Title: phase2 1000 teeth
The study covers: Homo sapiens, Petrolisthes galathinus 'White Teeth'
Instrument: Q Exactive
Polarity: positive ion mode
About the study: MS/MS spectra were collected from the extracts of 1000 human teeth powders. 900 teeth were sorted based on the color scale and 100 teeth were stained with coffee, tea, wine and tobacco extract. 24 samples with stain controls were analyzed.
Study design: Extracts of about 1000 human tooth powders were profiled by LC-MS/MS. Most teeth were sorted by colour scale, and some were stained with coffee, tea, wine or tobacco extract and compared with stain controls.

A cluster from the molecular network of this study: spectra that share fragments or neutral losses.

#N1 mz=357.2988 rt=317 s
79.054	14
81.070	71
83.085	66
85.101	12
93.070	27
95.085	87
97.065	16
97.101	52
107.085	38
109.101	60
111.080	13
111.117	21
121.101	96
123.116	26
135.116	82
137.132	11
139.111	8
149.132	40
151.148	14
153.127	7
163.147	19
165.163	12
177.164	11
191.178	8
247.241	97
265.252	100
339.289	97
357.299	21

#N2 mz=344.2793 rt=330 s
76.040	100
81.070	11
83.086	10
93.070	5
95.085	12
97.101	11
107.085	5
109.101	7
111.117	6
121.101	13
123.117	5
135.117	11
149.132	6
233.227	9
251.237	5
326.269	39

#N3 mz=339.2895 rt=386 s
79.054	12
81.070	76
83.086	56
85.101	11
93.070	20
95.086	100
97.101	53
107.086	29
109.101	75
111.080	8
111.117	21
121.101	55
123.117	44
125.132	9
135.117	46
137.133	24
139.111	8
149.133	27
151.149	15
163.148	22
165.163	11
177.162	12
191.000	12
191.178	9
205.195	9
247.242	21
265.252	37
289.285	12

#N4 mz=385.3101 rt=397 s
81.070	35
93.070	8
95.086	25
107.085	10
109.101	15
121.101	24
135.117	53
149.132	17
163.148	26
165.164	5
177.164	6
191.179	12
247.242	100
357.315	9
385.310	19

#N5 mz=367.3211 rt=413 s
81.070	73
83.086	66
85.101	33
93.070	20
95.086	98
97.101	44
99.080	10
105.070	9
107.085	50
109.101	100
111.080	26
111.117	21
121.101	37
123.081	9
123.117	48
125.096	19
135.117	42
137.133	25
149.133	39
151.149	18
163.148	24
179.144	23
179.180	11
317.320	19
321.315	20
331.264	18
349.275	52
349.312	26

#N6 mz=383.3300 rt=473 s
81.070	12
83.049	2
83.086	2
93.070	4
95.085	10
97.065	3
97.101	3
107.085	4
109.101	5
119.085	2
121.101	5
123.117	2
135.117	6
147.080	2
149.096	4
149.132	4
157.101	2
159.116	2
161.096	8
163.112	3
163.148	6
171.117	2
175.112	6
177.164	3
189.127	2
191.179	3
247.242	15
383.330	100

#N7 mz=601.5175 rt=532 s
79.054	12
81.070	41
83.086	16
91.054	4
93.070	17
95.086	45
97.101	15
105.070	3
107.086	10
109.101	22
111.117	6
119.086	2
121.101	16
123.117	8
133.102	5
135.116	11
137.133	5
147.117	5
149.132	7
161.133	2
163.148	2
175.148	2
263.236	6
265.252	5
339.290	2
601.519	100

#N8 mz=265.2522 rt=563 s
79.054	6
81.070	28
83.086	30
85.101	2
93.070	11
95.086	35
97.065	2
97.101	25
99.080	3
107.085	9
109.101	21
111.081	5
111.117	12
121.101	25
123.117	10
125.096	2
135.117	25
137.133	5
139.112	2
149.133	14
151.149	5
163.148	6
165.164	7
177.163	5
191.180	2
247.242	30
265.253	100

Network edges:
N3 to N1: +18.009, +H2O
N8 to N3: +74.037, +C3H6O2
N3 to N7: +262.228, +C18H30O
N8 to N4: +120.058, +C8H8O
N8 to N5: +102.069, +C5H10O2
N8 to N6: +118.078, +C9H10
N8 to N2: +79.027, +CH5NO3

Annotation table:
N1: C21H40O4, seen as [M+H]+: MG 18:1. Belongs to monoacylglycerol.
N3: The ion is C21H39O3+. Likely class: Glycerolipids.
N8: The ion is C18H33O+. (p = 1.00)
N7: C39H69O4+; most likely C39H70O5 as [M+H-H2O]+. No structure assigned. Likely class: Glycerolipids. (p = 0.95)
N4: Peaks explained: 247.242 C18H31+, 163.148 C12H19+, 135.117 C10H15+, 121.101 C9H13+, 95.086 C7H11+, 81.070 C6H9+. Best ion formula, uncertain: C26H41O2+. (p = 0.83)
N5: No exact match. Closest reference: Lactobacillic acid, CCCCCCC1CC1CCCCCCCCCC(=O)O ([M+H]+ 297.2788), shifted by +70.0419 (+C4H6O). Ion C23H43O3+, neutral C23H42O3. The link is tentative.
N6: C27H43O+; most likely C27H42O as [M+H]+. No structure assigned. Likely class: Steroids and steroid derivatives. (p = 0.81)
N2: The ion is C19H38NO4+. Likely class: Carboxylic acids and derivatives.
